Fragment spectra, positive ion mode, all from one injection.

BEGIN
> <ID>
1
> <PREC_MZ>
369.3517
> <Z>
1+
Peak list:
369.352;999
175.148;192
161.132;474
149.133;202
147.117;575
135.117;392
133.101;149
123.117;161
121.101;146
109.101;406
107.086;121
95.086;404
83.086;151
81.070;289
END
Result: Ion formula C27H45+; adduct and structure open. Likely class: Steroids and steroid derivatives. Estimated probability 1.00. RT = 620 s.
Peak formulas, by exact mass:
  369.352 C27H45+ precursor
  175.148 C13H19+
  161.132 C12H17+
  149.133 C11H17+
  147.117 C11H15+
  135.117 C10H15+
  133.101 C10H13+
  123.117 C9H15+
  121.101 C9H13+
  109.101 C8H13+
  107.086 C8H11+
  95.086 C7H11+
  83.086 C6H11+
  81.070 C6H9+

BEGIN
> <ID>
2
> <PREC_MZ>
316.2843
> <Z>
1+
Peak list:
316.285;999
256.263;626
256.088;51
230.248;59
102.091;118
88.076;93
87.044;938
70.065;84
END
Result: Ion C18H38NO3+, likely [M+H]+ of C18H37NO3; structure open. Estimated probability 0.81. RT = 714 s.
Peak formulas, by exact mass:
  316.285 C18H38NO3+ precursor
  256.263 C16H34NO+ (C2H4O2 lost)
  230.248 C14H32NO+ (C4H6O2 lost)
  102.091 C5H12NO+
  88.076 C4H10NO+
  87.044 C4H7O2+
  70.065 C4H8N+
Candidates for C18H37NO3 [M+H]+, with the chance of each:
  2-[dodecyl(2-hydroxyethyl)amino]ethyl acetate, CCCCCCCCCCCCN(CCO)CCOC(C)=O, p=0.57
  something else, p=0.43

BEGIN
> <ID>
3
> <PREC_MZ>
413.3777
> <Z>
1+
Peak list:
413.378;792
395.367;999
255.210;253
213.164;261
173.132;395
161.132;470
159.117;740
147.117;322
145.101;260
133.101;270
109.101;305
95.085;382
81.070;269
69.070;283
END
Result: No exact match. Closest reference: 7alpha-Hydroxycholesterol, CC(C)CCCC(C)C1CCC2C3C(O)C=C4CC(O)CCC4(C)C3CCC12C ([M+H-H2O]+ 385.3465), shifted by +28.0313 (+C2H4). That gives C29H49O+. RT = 548 s.
Peak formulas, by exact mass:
  413.378 C29H49O+ precursor
  395.367 C29H47+ (H2O lost)
  255.210 C19H27+
  213.164 C16H21+
  173.132 C13H17+
  161.132 C12H17+
  159.117 C12H15+
  147.117 C11H15+
  145.101 C11H13+
  133.101 C10H13+
  109.101 C8H13+
  95.085 C7H11+
  81.070 C6H9+
  69.070 C5H9+

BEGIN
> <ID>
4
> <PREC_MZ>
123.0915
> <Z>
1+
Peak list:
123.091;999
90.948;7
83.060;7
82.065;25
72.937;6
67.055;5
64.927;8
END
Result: Ion formula C7H11N2+; adduct and structure open. Estimated probability 0.99. RT = 706 s.
Peak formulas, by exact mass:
  123.091 C7H11N2+ precursor
  83.060 C4H7N2+ (C3H4 lost)
  82.065 C5H8N+ (C2H3N lost)
  67.055 C5H7+ (C2H4N2 lost)

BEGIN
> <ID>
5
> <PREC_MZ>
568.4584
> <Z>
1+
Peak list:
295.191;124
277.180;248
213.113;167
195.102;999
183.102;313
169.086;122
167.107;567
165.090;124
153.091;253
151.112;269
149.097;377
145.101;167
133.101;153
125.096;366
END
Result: Ion C33H62NO6+, likely [M+NH4]+ of C33H58O6; structure open. Estimated probability 0.95. RT = 563 s.
Peak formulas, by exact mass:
  295.191 C17H27O4+
  277.180 C17H25O3+
  213.113 C11H17O4+
  195.102 C11H15O3+
  183.102 C10H15O3+
  169.086 C9H13O3+
  167.107 C10H15O2+
  165.090 C10H13O2+
  153.091 C9H13O2+
  151.112 C10H15O+
  149.097 C10H13O+
  145.101 C11H13+
  133.101 C10H13+
  125.096 C8H13O+

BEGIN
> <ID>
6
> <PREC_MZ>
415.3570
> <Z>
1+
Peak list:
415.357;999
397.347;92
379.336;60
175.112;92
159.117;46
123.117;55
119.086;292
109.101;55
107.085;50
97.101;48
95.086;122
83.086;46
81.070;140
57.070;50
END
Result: Ion C28H47O2+, likely [M+H]+ of C28H46O2; structure open. Likely class: Steroids and steroid derivatives. Estimated probability 0.83. RT = 546 s.
Peak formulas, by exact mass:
  415.357 C28H47O2+ precursor
  397.347 C28H45O+ (H2O lost)
  379.336 C28H43+ (2 H2O lost)
  175.112 C12H15O+
  159.117 C12H15+
  123.117 C9H15+
  119.086 C9H11+
  109.101 C8H13+
  107.085 C8H11+
  97.101 C7H13+
  95.086 C7H11+
  83.086 C6H11+
  81.070 C6H9+
  57.070 C4H9+
Candidates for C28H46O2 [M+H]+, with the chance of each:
  7-Ketocampesterol, CC(C)C(C)CCC(C)C1CCC2C3C(=O)C=C4CC(O)CCC4(C)C3CCC12C, p=0.12
  CC(C)C(C)CCC(C)C1CCC2C3C(C=O)=C4CC(O)CCC4(C)C3CCC12C, p=0.10
  5a-Campestan-3,6-dion, CC(C)C(C)CCC(C)C1CCC2C3CC(=O)C4CC(=O)CCC4(C)C3CCC12C, p=0.04
  CCC(CCCC1CCC2C3C(=O)C=C4CC(O)CCC4(C)C3CCC12C)C(C)C, p=0.04
  CC(CCCC(C)(C)C)C1CCC2C3C(=O)C=C4CC(O)CCC4(C)C3CCC12C, p=0.03
  something else, p=0.67

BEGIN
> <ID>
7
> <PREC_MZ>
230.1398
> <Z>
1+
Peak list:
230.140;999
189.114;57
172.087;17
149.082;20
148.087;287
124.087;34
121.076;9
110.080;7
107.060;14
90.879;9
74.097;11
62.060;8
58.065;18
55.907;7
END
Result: Ion formula C12H16N5+; adduct and structure open. Likely class: Diazines. Estimated probability 1.00. RT = 707 s.
Peak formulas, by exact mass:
  230.140 C12H16N5+ precursor
  189.114 C10H13N4+ (C2H3N lost)
  172.087 C10H10N3+ (C2H6N2 lost)
  149.082 C7H9N4+ (C5H7N lost)
  148.087 C8H10N3+ (C4H6N2 lost)
  124.087 C6H10N3+
  107.060 C6H7N2+
  58.065 C3H8N+

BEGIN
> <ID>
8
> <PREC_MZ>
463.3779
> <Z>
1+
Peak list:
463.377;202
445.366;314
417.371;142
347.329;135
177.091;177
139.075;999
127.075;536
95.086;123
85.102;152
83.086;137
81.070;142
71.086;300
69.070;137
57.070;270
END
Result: Ion formula C29H51O4+; adduct and structure open. Estimated probability 0.98. RT = 553 s.
Peak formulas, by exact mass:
  463.377 C29H51O4+ precursor
  445.366 C29H49O3+ (H2O lost)
  177.091 C11H13O2+
  139.075 C8H11O2+
  127.075 C7H11O2+
  95.086 C7H11+
  85.102 C6H13+
  83.086 C6H11+
  81.070 C6H9+
  71.086 C5H11+
  69.070 C5H9+
  57.070 C4H9+

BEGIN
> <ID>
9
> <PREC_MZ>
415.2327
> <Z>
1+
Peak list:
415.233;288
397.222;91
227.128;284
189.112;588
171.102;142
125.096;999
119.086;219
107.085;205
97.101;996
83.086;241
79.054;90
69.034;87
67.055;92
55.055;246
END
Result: Ion formula C21H35O8+; adduct and structure open. Estimated probability 0.94. RT = 534 s.
Peak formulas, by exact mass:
  415.233 C21H35O8+ precursor
  397.222 C21H33O7+ (H2O lost)
  227.128 C12H19O4+
  189.112 C9H17O4+
  171.102 C9H15O3+
  125.096 C8H13O+
  119.086 C9H11+
  107.085 C8H11+
  97.101 C7H13+
  83.086 C6H11+
  79.054 C6H7+
  69.034 C4H5O+
  67.055 C5H7+
  55.055 C4H7+

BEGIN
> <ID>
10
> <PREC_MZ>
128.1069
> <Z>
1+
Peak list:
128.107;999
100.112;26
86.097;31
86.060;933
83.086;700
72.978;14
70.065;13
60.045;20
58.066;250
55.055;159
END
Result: Ion formula C7H14NO+; adduct and structure open. Estimated probability 1.00. RT = 709 s.
Peak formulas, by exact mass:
  128.107 C7H14NO+ precursor
  86.060 C4H8NO+ (C3H6 lost)
  83.086 C6H11+ (CH3NO lost)
  58.066 C3H8N+ (C4H6O lost)
  55.055 C4H7+ (C3H7NO lost)

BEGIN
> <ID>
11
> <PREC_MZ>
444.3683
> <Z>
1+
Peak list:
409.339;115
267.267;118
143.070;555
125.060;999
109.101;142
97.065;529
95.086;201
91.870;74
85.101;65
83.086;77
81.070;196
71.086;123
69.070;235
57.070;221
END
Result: Ion formula C25H50NO5+; adduct and structure open. Likely class: Fatty Acyls. Estimated probability 1.00. RT = 539 s.
Peak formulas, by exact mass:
  143.070 C7H11O3+
  125.060 C7H9O2+
  109.101 C8H13+
  97.065 C6H9O+
  95.086 C7H11+
  85.101 C6H13+
  83.086 C6H11+
  81.070 C6H9+
  71.086 C5H11+
  69.070 C5H9+
  57.070 C4H9+

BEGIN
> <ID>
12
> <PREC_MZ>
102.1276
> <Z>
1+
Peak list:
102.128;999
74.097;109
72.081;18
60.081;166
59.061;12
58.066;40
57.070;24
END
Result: Ion formula C6H16N+; adduct and structure open. Likely class: Organonitrogen compounds. Estimated probability 1.00. RT = 708 s.
Peak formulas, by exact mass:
  102.128 C6H16N+ precursor
  74.097 C4H12N+ (C2H4 lost)
  72.081 C4H10N+ (C2H6 lost)
  60.081 C3H10N+ (C3H6 lost)
  58.066 C3H8N+ (C3H8 lost)
  57.070 C4H9+ (C2H7N lost)

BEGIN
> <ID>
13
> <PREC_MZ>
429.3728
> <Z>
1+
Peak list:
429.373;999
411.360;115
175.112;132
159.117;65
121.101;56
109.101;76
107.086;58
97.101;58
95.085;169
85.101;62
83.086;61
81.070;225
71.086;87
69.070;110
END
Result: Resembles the [M+H-H2O]+ spectrum of cholestan-6-oxo-3,5-diol (LMST01010126) (CC(C)CCCC(C)C1CCC2C3CC(=O)C4(O)CC(O)CCC4(C)C3CCC12C, m/z 401.3414); the precursor differs by +C2H4. Ion formula C29H49O2+. The scaffold is a hypothesis. RT = 558 s.
Peak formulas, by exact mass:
  429.373 C29H49O2+ precursor
  175.112 C12H15O+
  159.117 C12H15+
  121.101 C9H13+
  109.101 C8H13+
  107.086 C8H11+
  97.101 C7H13+
  95.085 C7H11+
  85.101 C6H13+
  83.086 C6H11+
  81.070 C6H9+
  71.086 C5H11+
  69.070 C5H9+

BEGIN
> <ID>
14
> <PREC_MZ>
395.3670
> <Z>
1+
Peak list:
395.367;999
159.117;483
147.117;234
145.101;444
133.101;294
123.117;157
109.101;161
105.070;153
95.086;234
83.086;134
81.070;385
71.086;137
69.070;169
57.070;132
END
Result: Ion formula C29H47+; adduct and structure open. Likely class: Steroids and steroid derivatives. Estimated probability 0.99. RT = 595 s.
Peak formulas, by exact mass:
  395.367 C29H47+ precursor
  159.117 C12H15+
  147.117 C11H15+
  145.101 C11H13+
  133.101 C10H13+
  123.117 C9H15+
  109.101 C8H13+
  105.070 C8H9+
  95.086 C7H11+
  83.086 C6H11+
  81.070 C6H9+
  71.086 C5H11+
  69.070 C5H9+
  57.070 C4H9+

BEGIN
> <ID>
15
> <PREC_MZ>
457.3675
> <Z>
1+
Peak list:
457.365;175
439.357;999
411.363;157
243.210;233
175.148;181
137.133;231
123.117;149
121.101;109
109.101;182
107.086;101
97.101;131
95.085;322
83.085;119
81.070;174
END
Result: Ion formula C30H49O3+; adduct and structure open. Estimated probability 1.00. RT = 530 s.
Peak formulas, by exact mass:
  457.365 C30H49O3+ precursor
  439.357 C30H47O2+ (H2O lost)
  411.363 C29H47O+ (CH2O2 lost)
  243.210 C18H27+
  175.148 C13H19+
  137.133 C10H17+
  123.117 C9H15+
  121.101 C9H13+
  109.101 C8H13+
  107.086 C8H11+
  97.101 C7H13+
  95.085 C7H11+
  83.085 C6H11+
  81.070 C6H9+

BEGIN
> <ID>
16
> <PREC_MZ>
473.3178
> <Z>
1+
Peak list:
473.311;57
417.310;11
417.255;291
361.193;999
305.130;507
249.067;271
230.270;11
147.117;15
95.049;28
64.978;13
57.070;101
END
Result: Ion C29H46O3P+, likely [M+H]+ of C29H45O3P; structure open. Likely class: Benzene and substituted derivatives. Estimated probability 0.92. RT = 545 s.
Peak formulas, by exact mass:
  417.255 C25H38O3P+ (C4H8 lost)
  361.193 C21H30O3P+
  305.130 C17H22O3P+
  249.067 C13H14O3P+
  57.070 C4H9+
Candidates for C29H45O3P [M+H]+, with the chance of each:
  CC(C)(C)c1ccc(OP(C)(=O)Oc2ccc(C(C)(C)C)cc2C(C)(C)C)c(C(C)(C)C)c1, p=0.25
  bis(2,4-ditert-butylphenyl) methyl phosphite, COP(Oc1ccc(C(C)(C)C)cc1C(C)(C)C)Oc1ccc(C(C)(C)C)cc1C(C)(C)C, p=0.14
  Cc1cc(C(C)(C)C)c(OP(O)Oc2ccc(C(C)(C)C)cc2C(C)(C)C)c(C(C)(C)C)c1, p=0.11
  something else, p=0.50

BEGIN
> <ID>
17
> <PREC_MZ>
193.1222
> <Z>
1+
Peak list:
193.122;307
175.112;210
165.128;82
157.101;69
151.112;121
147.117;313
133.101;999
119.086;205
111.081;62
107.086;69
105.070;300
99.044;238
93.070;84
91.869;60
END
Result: Ion formula C12H17O2+; adduct and structure open. Estimated probability 1.00. RT = 570 s.
Peak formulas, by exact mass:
  193.122 C12H17O2+ precursor
  175.112 C12H15O+ (H2O lost)
  165.128 C11H17O+ (CO lost)
  157.101 C12H13+ (2 H2O lost)
  151.112 C10H15O+ (C2H2O lost)
  147.117 C11H15+ (CH2O2 lost)
  133.101 C10H13+ (C2H4O2 lost)
  119.086 C9H11+ (C3H6O2 lost)
  111.081 C7H11O+ (C5H6O lost)
  107.086 C8H11+ (C4H6O2 lost)
  105.070 C8H9+ (C4H8O2 lost)
  99.044 C5H7O2+ (C7H10 lost)
  93.070 C7H9+

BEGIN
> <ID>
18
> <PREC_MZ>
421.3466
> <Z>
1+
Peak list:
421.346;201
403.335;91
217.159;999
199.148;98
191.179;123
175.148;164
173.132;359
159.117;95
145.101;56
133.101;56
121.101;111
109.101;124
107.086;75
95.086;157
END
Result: Ion formula C30H45O+; adduct and structure open. Estimated probability 0.98. RT = 563 s.
Peak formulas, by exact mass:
  421.346 C30H45O+ precursor
  403.335 C30H43+ (H2O lost)
  217.159 C15H21O+
  199.148 C15H19+
  191.179 C14H23+
  175.148 C13H19+
  173.132 C13H17+
  159.117 C12H15+
  145.101 C11H13+
  133.101 C10H13+
  121.101 C9H13+
  109.101 C8H13+
  107.086 C8H11+
  95.086 C7H11+

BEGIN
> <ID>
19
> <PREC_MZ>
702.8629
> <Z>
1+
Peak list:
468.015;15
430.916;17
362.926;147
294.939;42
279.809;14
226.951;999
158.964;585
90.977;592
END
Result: Unassigned. RT = 710 s

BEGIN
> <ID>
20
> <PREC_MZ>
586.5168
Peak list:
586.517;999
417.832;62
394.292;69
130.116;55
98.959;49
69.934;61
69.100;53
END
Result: Unassigned. RT = 660 s

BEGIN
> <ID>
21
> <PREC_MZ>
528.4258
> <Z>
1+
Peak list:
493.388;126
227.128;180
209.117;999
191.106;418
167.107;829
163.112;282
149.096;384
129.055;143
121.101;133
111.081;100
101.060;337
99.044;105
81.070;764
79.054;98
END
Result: Ion formula C30H58NO6+; adduct and structure open. Estimated probability 0.98. RT = 553 s.
Peak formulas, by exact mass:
  493.388 C30H53O5+ (H2O + NH3 lost)
  227.128 C12H19O4+
  209.117 C12H17O3+
  191.106 C12H15O2+
  167.107 C10H15O2+
  163.112 C11H15O+
  149.096 C10H13O+
  129.055 C6H9O3+
  121.101 C9H13+
  111.081 C7H11O+
  101.060 C5H9O2+
  99.044 C5H7O2+
  81.070 C6H9+
  79.054 C6H7+

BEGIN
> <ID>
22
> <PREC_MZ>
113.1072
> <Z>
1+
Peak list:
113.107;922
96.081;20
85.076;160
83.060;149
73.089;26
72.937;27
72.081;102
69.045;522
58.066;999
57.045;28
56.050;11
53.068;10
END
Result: Ion C6H13N2+, likely [M+H]+ of C6H12N2; structure open. Likely class: Organonitrogen compounds. Estimated probability 0.81. RT = 707 s.
Peak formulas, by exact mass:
  113.107 C6H13N2+ precursor
  85.076 C4H9N2+ (C2H4 lost)
  83.060 C4H7N2+ (C2H6 lost)
  72.081 C4H10N+ (C2H3N lost)
  69.045 C3H5N2+ (C3H8 lost)
  58.066 C3H8N+ (C3H5N lost)
Candidates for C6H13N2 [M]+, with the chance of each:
  cyanomethyl-ethyl-dimethylazanium, CC[N+](C)(C)CC#N, p=0.15
  something else, p=0.85

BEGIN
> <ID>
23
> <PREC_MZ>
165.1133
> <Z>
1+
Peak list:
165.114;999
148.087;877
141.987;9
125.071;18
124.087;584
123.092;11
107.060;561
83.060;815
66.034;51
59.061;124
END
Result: Ion formula C8H13N4+; adduct and structure open. Estimated probability 1.00. RT = 708 s.
Peak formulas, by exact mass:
  165.114 C8H13N4+ precursor
  148.087 C8H10N3+ (NH3 lost)
  124.087 C6H10N3+ (C2H3N lost)
  107.060 C6H7N2+ (C2H6N2 lost)
  83.060 C4H7N2+ (C4H6N2 lost)
  66.034 C4H4N+ (C4H9N3 lost)
  59.061 C2H7N2+

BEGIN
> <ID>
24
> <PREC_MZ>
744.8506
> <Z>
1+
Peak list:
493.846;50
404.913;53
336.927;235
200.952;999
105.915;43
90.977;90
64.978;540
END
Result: Not annotated. RT = 712 s

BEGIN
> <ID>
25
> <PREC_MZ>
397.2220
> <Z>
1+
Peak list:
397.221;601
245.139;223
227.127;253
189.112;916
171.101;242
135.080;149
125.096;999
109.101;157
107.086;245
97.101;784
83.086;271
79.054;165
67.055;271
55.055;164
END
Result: Ion formula C21H33O7+; adduct and structure open. This ion alone may not settle the call. Estimated probability 0.92. RT = 535 s.
Peak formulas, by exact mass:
  397.221 C21H33O7+ precursor
  227.127 C12H19O4+
  189.112 C9H17O4+
  171.101 C9H15O3+
  135.080 C9H11O+
  125.096 C8H13O+
  109.101 C8H13+
  107.086 C8H11+
  97.101 C7H13+
  83.086 C6H11+
  79.054 C6H7+
  67.055 C5H7+
  55.055 C4H7+

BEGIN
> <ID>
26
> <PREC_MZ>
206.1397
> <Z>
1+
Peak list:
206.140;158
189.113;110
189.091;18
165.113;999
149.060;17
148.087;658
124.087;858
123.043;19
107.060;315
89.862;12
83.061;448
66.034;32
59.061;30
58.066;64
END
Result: Ion formula C10H16N5+; adduct and structure open. Estimated probability 1.00. RT = 710 s.
Peak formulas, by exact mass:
  206.140 C10H16N5+ precursor
  189.113 C10H13N4+ (NH3 lost)
  165.113 C8H13N4+ (C2H3N lost)
  148.087 C8H10N3+ (C2H6N2 lost)
  124.087 C6H10N3+ (C4H6N2 lost)
  107.060 C6H7N2+ (C4H9N3 lost)
  83.061 C4H7N2+
  58.066 C3H8N+

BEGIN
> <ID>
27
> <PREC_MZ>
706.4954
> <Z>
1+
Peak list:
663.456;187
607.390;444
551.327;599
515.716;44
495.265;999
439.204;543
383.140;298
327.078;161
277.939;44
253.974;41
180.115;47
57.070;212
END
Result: Unknown. RT = 639 s

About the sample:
Source given for the study: environmental samples
Mass spectrometer: Q Exactive
Study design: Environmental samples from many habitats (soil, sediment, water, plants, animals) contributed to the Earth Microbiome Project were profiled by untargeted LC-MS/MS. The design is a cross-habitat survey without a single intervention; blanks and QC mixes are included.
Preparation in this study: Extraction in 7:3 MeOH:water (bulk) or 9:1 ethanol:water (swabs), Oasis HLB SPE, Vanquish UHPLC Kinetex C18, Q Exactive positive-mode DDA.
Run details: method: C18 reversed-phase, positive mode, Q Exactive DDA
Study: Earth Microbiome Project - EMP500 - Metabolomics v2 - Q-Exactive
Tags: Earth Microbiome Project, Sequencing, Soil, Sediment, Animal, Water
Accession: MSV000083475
